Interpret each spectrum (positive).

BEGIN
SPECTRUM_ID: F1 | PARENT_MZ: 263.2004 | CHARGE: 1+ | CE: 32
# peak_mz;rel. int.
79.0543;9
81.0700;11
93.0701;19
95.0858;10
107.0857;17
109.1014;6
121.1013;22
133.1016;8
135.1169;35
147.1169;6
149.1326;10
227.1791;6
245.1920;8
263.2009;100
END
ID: Ion formula C17H27O2+; adduct and structure open. Estimated probability 1.00. tR 597 s.
Fragment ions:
  263.2009: C17H27O2+ (precursor)
  227.1791: C17H23+ (loss of 2 H2O)
  149.1326: C11H17+
  147.1169: C11H15+
  135.1169: C10H15+
  133.1016: C10H13+
  121.1013: C9H13+
  109.1014: C8H13+
  107.0857: C8H11+
  95.0858: C7H11+
  93.0701: C7H9+
  81.0700: C6H9+
  79.0543: C6H7+

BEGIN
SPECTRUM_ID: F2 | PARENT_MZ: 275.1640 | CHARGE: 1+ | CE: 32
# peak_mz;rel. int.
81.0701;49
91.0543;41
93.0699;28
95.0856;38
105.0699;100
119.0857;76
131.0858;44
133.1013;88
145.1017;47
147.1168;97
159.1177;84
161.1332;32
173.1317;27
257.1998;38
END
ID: Ion formula C17H23O3+; adduct and structure open. Estimated probability 0.99. tR 598 s.
Fragment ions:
  173.1317: C13H17+
  161.1332: C12H17+
  159.1177: C12H15+
  147.1168: C11H15+
  145.1017: C11H13+
  133.1013: C10H13+
  131.0858: C10H11+
  119.0857: C9H11+
  105.0699: C8H9+
  95.0856: C7H11+
  93.0699: C7H9+
  91.0543: C7H7+
  81.0701: C6H9+

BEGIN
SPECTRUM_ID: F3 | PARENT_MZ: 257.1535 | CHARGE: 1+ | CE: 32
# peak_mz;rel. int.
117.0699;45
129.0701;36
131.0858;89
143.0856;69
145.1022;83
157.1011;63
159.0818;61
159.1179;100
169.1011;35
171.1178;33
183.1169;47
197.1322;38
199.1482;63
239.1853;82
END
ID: Ion formula C17H21O2+; adduct and structure open. Estimated probability 1.00. tR 598 s.
Fragment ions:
  199.1482: C15H19+ (loss of C2H2O2)
  197.1322: C15H17+ (loss of C2H4O2)
  183.1169: C14H15+ (loss of C3H6O2)
  171.1178: C13H15+ (loss of C4H6O2)
  169.1011: C13H13+ (loss of C4H8O2)
  159.1179: C12H15+ (loss of C5H6O2)
  157.1011: C12H13+
  145.1022: C11H13+
  143.0856: C11H11+
  131.0858: C10H11+
  129.0701: C10H9+
  117.0699: C9H9+

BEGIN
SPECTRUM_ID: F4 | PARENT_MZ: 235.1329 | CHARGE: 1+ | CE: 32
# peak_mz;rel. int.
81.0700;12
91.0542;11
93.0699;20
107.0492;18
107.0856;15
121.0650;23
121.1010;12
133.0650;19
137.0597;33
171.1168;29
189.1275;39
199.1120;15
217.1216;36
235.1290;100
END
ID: Level 3: related to the [M+H]+ ion of parthenolide, C=C1C(=O)OC2C1CCC(C)=CCCC1(C)OC21, with -CH2 (-14.0157 Da). 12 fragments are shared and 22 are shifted. That gives C14H18O3 ([M+H]+). The scaffold is a hypothesis. tR 598 s.
Fragment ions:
  217.1216: C14H17O2+ (loss of H2O)
  199.1120: C14H15O+ (loss of 2 H2O)
  189.1275: C13H17O+ (loss of CH2O2)
  171.1168: C13H15+ (loss of CH2O2 + H2O)
  137.0597: C8H9O2+ (loss of C6H10O)
  133.0650: C9H9O+
  121.1010: C9H13+
  121.0650: C8H9O+
  107.0856: C8H11+
  107.0492: C7H7O+
  93.0699: C7H9+
  91.0542: C7H7+
  81.0700: C6H9+

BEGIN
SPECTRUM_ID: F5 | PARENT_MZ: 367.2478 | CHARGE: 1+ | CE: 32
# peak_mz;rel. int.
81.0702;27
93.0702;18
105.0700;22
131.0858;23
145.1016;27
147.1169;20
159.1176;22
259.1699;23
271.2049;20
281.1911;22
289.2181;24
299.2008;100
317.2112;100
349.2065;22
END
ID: Ion formula C21H35O5+; adduct and structure open. Estimated probability 1.00. tR 598 s.
Fragment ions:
  317.2112: C20H29O3+ (loss of CH6O2)
  299.2008: C20H27O2+ (loss of CH8O3)
  281.1911: C20H25O+ (loss of CH10O4)
  271.2049: C19H27O+ (loss of C2H8O4)
  159.1176: C12H15+
  147.1169: C11H15+
  145.1016: C11H13+
  131.0858: C10H11+
  105.0700: C8H9+
  93.0702: C7H9+
  81.0702: C6H9+

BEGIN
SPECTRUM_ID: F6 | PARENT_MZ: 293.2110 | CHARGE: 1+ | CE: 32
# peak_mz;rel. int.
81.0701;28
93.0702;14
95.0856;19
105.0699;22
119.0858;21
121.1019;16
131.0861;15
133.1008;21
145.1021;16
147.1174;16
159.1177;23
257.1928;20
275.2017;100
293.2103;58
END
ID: Ion formula C18H29O3+; adduct and structure open. Estimated probability 0.99. tR 600 s.
Fragment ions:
  293.2103: C18H29O3+ (precursor)
  275.2017: C18H27O2+ (loss of H2O)
  159.1177: C12H15+
  147.1174: C11H15+
  145.1021: C11H13+
  133.1008: C10H13+
  131.0861: C10H11+
  121.1019: C9H13+
  119.0858: C9H11+
  105.0699: C8H9+
  95.0856: C7H11+
  93.0702: C7H9+
  81.0701: C6H9+

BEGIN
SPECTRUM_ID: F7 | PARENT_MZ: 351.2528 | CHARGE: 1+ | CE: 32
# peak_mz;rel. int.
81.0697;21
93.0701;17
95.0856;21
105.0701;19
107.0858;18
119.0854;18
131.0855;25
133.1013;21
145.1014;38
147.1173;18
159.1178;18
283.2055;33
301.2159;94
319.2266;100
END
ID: Ion formula C21H35O4+; adduct and structure open. Estimated probability 1.00. tR 601 s.
Fragment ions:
  319.2266: C20H31O3+ (loss of CH4O)
  301.2159: C20H29O2+ (loss of CH6O2)
  283.2055: C20H27O+ (loss of CH8O3)
  159.1178: C12H15+
  147.1173: C11H15+
  145.1014: C11H13+
  133.1013: C10H13+
  131.0855: C10H11+
  119.0854: C9H11+
  107.0858: C8H11+
  105.0701: C8H9+
  95.0856: C7H11+
  93.0701: C7H9+
  81.0697: C6H9+

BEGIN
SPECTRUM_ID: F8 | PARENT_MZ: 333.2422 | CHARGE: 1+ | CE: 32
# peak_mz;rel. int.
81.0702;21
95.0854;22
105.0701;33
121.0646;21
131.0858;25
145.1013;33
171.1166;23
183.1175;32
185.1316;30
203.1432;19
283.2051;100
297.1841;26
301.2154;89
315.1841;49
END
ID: Ion formula C21H33O3+; adduct and structure open. Estimated probability 1.00. tR 602 s.
Candidates, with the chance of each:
  0.20 CCCCCC(O)C=CC1C(=O)C=CC1CCCCCCC(=O)OC as [M+H-H2O]+
  0.05 CCCCCC=CC=C1C=CC(=O)C1CCCCCCC(=O)OC as [M+H]+ (in silico)
  0.03 Prostaglandin A1 methyl ester, CCCCCC(O)C=CC1C=CC(=O)C1CCCCCCC(=O)OC as [M+H-H2O]+
  0.72 not listed
Fragment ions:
  301.2154: C20H29O2+ (loss of CH4O)
  283.2051: C20H27O+ (loss of CH6O2)
  203.1432: C14H19O+
  183.1175: C14H15+
  171.1166: C13H15+
  145.1013: C11H13+
  131.0858: C10H11+
  121.0646: C8H9O+
  105.0701: C8H9+
  95.0854: C7H11+
  81.0702: C6H9+

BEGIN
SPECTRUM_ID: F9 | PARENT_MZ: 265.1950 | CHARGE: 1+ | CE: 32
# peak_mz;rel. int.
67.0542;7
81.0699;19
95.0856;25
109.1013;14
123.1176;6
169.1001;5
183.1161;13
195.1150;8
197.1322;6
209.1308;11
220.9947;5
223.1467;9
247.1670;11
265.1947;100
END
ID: Ion formula C20H25+; adduct and structure open. Estimated probability 0.92. tR 602 s.
Fragment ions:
  265.1947: C20H25+ (precursor)
  197.1322: C15H17+ (loss of C5H8)
  183.1161: C14H15+ (loss of C6H10)
  123.1176: C9H15+
  109.1013: C8H13+
  95.0856: C7H11+
  81.0699: C6H9+
  67.0542: C5H7+

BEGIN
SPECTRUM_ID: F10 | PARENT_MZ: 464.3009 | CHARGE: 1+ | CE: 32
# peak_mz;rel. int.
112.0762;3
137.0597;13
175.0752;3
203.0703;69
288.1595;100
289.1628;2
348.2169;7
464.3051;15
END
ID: Tentative composition C26H42NO6+. Estimated probability 0.65. tR 602 s.
Fragment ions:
  464.3051: C26H42NO6+ (precursor)
  348.2169: C20H30NO4+
  288.1595: C17H22NO3+
  203.0703: C12H11O3+
  137.0597: C8H9O2+

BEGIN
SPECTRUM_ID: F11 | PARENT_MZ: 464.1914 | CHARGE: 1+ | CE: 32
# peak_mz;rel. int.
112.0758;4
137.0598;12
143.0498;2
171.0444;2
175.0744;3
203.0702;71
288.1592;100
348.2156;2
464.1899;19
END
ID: C23H30NO9+; most likely C23H29NO9 as [M+H]+. No structure assigned. Class: Organooxygen compounds. Estimated probability 0.99. tR 603 s.
Candidates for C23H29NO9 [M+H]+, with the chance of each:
  0.21 COc1cc(C=CC=CC(=O)N2CCCCC2)ccc1OC1OC(C(=O)O)C(O)C(O)C1O (in silico)
  0.03 COc1ccc(C=CC=CC(=O)N2CCCCC2)cc1OC1OC(C(=O)O)C(O)C(O)C1O (in silico)
  0.76 not listed
Fragment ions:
  464.1899: C23H30NO9+ (precursor)
  288.1592: C17H22NO3+
  203.0702: C12H11O3+
  137.0598: C8H9O2+
  112.0758: C6H10NO+

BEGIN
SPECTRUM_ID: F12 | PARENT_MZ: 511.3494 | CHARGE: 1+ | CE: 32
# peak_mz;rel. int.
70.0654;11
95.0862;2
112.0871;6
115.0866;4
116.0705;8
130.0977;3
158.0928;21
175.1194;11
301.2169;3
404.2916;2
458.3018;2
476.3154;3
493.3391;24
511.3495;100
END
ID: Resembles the [M+H]+ spectrum of Arg-gMCA (CC(CCC(=O)NC(CCCN=C(N)N)C(=O)O)C1CCC2C3C(O)C(O)C4CC(O)CCC4(C)C3CCC12C, m/z 565.3960); the precursor differs by -C4H6. (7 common, 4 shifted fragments) That gives C26H46N4O6 ([M+H]+). Treat the relationship as a lead only. tR 604 s.
Fragment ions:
  511.3495: C26H47N4O6+ (precursor)
  493.3391: C26H45N4O5+ (loss of H2O)
  458.3018: C26H40N3O4+ (loss of 2 H2O + NH3)
  175.1194: C6H15N4O2+
  158.0928: C6H12N3O2+
  130.0977: C5H12N3O+
  116.0705: C5H10NO2+
  115.0866: C5H11N2O+
  112.0871: C5H10N3+

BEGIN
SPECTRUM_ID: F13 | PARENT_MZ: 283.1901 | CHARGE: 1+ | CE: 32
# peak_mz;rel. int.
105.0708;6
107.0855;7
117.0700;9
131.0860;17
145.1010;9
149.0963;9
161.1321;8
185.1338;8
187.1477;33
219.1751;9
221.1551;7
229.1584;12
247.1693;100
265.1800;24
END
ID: Ion formula C16H27O4+; adduct and structure open. Estimated probability 0.99. tR 605 s.
Fragment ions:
  265.1800: C16H25O3+ (loss of H2O)
  247.1693: C16H23O2+ (loss of 2 H2O)
  229.1584: C16H21O+ (loss of 3 H2O)
  219.1751: C15H23O+ (loss of CH2O2 + H2O)
  187.1477: C14H19+ (loss of C2H8O4)
  161.1321: C12H17+
  149.0963: C10H13O+
  145.1010: C11H13+
  131.0860: C10H11+
  117.0700: C9H9+
  107.0855: C8H11+
  105.0708: C8H9+

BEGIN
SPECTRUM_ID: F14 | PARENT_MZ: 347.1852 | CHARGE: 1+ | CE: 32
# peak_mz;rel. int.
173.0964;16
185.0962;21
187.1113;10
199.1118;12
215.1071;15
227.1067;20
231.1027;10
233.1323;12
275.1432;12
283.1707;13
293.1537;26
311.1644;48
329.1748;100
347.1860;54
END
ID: Ion formula C20H27O5+; adduct and structure open. Estimated probability 1.00. tR 607 s.
Fragment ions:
  347.1860: C20H27O5+ (precursor)
  329.1748: C20H25O4+ (loss of H2O)
  311.1644: C20H23O3+ (loss of 2 H2O)
  293.1537: C20H21O2+ (loss of 3 H2O)
  275.1432: C20H19O+ (loss of H8O4)
  233.1323: C18H17+
  231.1027: C14H15O3+
  227.1067: C15H15O2+
  215.1071: C14H15O2+
  199.1118: C14H15O+
  187.1113: C13H15O+
  185.0962: C13H13O+
  173.0964: C12H13O+

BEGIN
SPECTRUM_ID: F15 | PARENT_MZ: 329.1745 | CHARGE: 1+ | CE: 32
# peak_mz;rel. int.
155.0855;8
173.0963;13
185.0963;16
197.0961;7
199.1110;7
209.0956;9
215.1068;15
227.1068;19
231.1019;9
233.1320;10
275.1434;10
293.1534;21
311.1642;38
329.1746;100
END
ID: Ion formula C20H25O4+; adduct and structure open. Estimated probability 1.00. tR 608 s.
Fragment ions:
  329.1746: C20H25O4+ (precursor)
  311.1642: C20H23O3+ (loss of H2O)
  293.1534: C20H21O2+ (loss of 2 H2O)
  275.1434: C20H19O+ (loss of 3 H2O)
  233.1320: C18H17+ (loss of C2H8O4)
  231.1019: C14H15O3+ (loss of C6H10O)
  227.1068: C15H15O2+
  215.1068: C14H15O2+
  209.0956: C15H13O+
  199.1110: C14H15O+
  197.0961: C14H13O+
  185.0963: C13H13O+
  173.0963: C12H13O+
  155.0855: C12H11+

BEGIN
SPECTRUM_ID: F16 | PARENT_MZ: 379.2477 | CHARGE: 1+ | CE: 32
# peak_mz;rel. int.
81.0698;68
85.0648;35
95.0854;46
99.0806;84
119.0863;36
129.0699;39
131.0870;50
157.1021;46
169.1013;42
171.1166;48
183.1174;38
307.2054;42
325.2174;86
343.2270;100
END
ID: Ion formula C22H35O5+; adduct and structure open. Estimated probability 1.00. tR 608 s.
Fragment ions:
  343.2270: C22H31O3+ (loss of 2 H2O)
  325.2174: C22H29O2+ (loss of 3 H2O)
  307.2054: C22H27O+ (loss of H8O4)
  183.1174: C14H15+
  171.1166: C13H15+
  169.1013: C13H13+
  157.1021: C12H13+
  129.0699: C10H9+
  119.0863: C9H11+
  99.0806: C6H11O+
  95.0854: C7H11+
  85.0648: C5H9O+
  81.0698: C6H9+

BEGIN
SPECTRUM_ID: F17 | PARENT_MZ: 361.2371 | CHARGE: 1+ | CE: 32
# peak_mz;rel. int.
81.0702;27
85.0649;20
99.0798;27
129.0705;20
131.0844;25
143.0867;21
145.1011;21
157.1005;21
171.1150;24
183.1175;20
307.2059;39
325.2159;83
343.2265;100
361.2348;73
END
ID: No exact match. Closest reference: Gitoxigenin, CC12CCC(O)CC1CCC1C2CCC2(C)C(C3=CC(=O)OC3)C(O)CC12O ([M+H-H2O]+ 373.2373), shifted by -12.0000 (-C). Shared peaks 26, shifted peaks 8. That gives C22H33O4+. Treat the relationship as a lead only. tR 608 s.
Fragment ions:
  361.2348: C22H33O4+ (precursor)
  343.2265: C22H31O3+ (loss of H2O)
  325.2159: C22H29O2+ (loss of 2 H2O)
  307.2059: C22H27O+ (loss of 3 H2O)
  183.1175: C14H15+
  157.1005: C12H13+
  145.1011: C11H13+
  129.0705: C10H9+
  81.0702: C6H9+

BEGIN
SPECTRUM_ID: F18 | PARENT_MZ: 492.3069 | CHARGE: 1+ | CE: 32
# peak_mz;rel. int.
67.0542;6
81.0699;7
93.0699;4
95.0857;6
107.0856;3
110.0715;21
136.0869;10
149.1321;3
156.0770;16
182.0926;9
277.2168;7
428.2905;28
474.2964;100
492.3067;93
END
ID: Ion formula C26H42N3O6+; adduct and structure open. Estimated probability 0.95. tR 609 s.
Fragment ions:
  492.3067: C26H42N3O6+ (precursor)
  474.2964: C26H40N3O5+ (loss of H2O)
  428.2905: C25H38N3O3+ (loss of CH2O2 + H2O)
  277.2168: C18H29O2+
  182.0926: C8H12N3O2+
  156.0770: C6H10N3O2+
  136.0869: C7H10N3+
  110.0715: C5H8N3+
  95.0857: C7H11+
  93.0699: C7H9+
  81.0699: C6H9+
  67.0542: C5H7+

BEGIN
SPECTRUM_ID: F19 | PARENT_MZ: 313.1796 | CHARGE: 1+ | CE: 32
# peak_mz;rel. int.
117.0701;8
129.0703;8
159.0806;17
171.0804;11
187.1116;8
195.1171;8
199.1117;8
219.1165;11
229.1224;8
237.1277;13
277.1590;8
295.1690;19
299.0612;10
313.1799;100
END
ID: Ion formula C20H25O3+; adduct and structure open. Estimated probability 0.99. tR 614 s.
Fragment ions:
  313.1799: C20H25O3+ (precursor)
  295.1690: C20H23O2+ (loss of H2O)
  277.1590: C20H21O+ (loss of 2 H2O)
  237.1277: C17H17O+ (loss of C3H8O2)
  229.1224: C15H17O2+ (loss of C5H8O)
  219.1165: C17H15+ (loss of C3H10O3)
  199.1117: C14H15O+
  195.1171: C15H15+
  187.1116: C13H15O+
  171.0804: C12H11O+
  159.0806: C11H11O+
  129.0703: C10H9+
  117.0701: C9H9+

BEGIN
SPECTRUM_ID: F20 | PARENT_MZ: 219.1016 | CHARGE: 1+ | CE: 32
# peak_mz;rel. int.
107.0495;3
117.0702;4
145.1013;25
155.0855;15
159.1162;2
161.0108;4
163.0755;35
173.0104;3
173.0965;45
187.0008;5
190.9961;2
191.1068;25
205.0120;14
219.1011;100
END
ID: Ion formula C13H15O3+; adduct and structure open. Estimated probability 1.00. tR 617 s.
Fragment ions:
  219.1011: C13H15O3+ (precursor)
  191.1068: C12H15O2+ (loss of CO)
  173.0965: C12H13O+ (loss of CH2O2)
  163.0755: C10H11O2+ (loss of C3H4O)
  155.0855: C12H11+ (loss of CH2O2 + H2O)
  145.1013: C11H13+ (loss of C2H2O3)
  117.0702: C9H9+
  107.0495: C7H7O+

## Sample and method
Organism or sample type: Homo sapiens
MS platform: Thermo Q Exactive HF-X Orbitrap
Run details: material: seminal plasma; birth outcome: Live birth; clinical group: low semen quality; chromatography: Reversed phase; Acquity UPLC HSS T3 C18 (100 x 2.1mm, 1.8um); seminal quality: LSQ
Title: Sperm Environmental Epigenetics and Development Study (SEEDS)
